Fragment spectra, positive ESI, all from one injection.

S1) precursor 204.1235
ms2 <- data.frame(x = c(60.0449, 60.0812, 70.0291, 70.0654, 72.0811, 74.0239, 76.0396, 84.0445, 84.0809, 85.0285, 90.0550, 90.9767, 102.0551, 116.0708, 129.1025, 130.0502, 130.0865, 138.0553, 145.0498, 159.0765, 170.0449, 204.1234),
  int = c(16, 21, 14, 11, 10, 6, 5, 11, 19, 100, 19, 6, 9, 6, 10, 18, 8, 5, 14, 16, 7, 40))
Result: Composition C9H18NO4+; not identified further. Observed at 0.3 min.
Fragment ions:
204.1234 precursor
145.0498 C6H9O4+
138.0553 C7H8NO2+
130.0865 C6H12NO2+
130.0502 C5H8NO3+
116.0708 C5H10NO2+
102.0551 C4H8NO2+
90.0550 C3H8NO2+
85.0285 C4H5O2+
84.0809 C5H10N+
84.0445 C4H6NO+
76.0396 C2H6NO2+
74.0239 C2H4NO2+
72.0811 C4H10N+
70.0654 C4H8N+
70.0291 C3H4NO+
60.0812 C3H10N+
60.0449 C2H6NO+

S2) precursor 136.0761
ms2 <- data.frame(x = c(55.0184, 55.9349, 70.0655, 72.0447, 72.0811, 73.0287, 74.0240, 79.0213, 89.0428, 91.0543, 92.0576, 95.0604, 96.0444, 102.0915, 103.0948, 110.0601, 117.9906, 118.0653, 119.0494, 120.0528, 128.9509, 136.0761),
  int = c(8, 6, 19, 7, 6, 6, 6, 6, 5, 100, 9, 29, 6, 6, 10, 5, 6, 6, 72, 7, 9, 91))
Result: Composition C8H10NO+; not identified further. Possibly formed in the source. Observed at 0.3 min.
Fragment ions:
136.0761 precursor
119.0494 C8H7O+
118.0653 C8H8N+
110.0601 C6H8NO+
96.0444 C5H6NO+
91.0543 C7H7+
72.0447 C3H6NO+
70.0655 C4H8N+
55.0184 C3H3O+

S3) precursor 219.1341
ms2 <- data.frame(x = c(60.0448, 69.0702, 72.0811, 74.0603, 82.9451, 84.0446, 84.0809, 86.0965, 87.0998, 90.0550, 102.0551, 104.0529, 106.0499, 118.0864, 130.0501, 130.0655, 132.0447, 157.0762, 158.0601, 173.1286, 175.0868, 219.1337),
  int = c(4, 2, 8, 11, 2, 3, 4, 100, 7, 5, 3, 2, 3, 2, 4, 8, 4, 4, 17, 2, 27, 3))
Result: Likely formula C9H18N2O4 ([M+H]+, ion C9H19N2O4+). Likely class: Carboxylic acids and derivatives. Observed at 0.3 min.
Fragment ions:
219.1337 precursor
130.0655 C9H8N+
90.0550 C3H8NO2+
86.0965 C5H12N+
84.0809 C5H10N+
74.0603 C3H8NO+
72.0811 C4H10N+
Chance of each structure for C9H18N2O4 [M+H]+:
Leu-Ser, CC(C)CC(N)C(=O)NC(CO)C(=O)O, p=14%
isoleucylserine, CCC(C)C(N)C(=O)NC(CO)C(=O)O, p=9%
CC(C)C(NC(=O)C(N)CCO)C(=O)O (in silico), p=3%
none of these, p=74%

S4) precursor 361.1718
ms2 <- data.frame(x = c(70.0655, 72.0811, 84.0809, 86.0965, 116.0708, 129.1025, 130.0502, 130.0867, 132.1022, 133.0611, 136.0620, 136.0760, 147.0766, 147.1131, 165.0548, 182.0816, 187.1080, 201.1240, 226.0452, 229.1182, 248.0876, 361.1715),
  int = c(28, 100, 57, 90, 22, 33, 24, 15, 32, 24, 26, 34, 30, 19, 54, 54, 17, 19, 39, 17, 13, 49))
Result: Likely formula C14H24N4O7 ([M+H]+, ion C14H25N4O7+). Likely class: Polypeptides. Observed at 0.3 min.
Fragment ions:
361.1715 precursor
248.0876 C8H14N3O6+
229.1182 C10H17N2O4+
201.1240 C9H17N2O3+
187.1080 C8H15N2O3+
182.0816 C9H12NO3+
165.0548 C9H9O3+
147.1131 C6H15N2O2+
147.0766 C5H11N2O3+
136.0760 C8H10NO+
133.0611 C4H9N2O3+
132.1022 C6H14NO2+
130.0867 C6H12NO2+
130.0502 C5H8NO3+
129.1025 C6H13N2O+
116.0708 C5H10NO2+
86.0965 C5H12N+
84.0809 C5H10N+
72.0811 C4H10N+
70.0655 C4H8N+

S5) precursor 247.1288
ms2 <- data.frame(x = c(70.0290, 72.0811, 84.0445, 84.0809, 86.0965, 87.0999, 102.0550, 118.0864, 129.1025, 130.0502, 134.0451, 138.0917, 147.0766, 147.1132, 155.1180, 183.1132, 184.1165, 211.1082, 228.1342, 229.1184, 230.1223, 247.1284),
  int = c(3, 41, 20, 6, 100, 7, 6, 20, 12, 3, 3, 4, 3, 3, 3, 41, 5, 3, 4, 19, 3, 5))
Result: Composition C10H19N2O5+; not identified further. Observed at 0.3 min.
Fragment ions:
247.1284 precursor
229.1184 C10H17N2O4+
183.1132 C9H15N2O2+
129.1025 C6H13N2O+
118.0864 C5H12NO2+
102.0550 C4H8NO2+
86.0965 C5H12N+
84.0809 C5H10N+
84.0445 C4H6NO+
72.0811 C4H10N+

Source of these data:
Organism or sample type: Mus musculus
MS platform: Q Exactive
Run details: treatment: mono-colonized with Closhidium histolytica; material: feces
Title: Mono-Colonized GF Reporter Mice
Tags: Germ-free, Mouse
MassIVE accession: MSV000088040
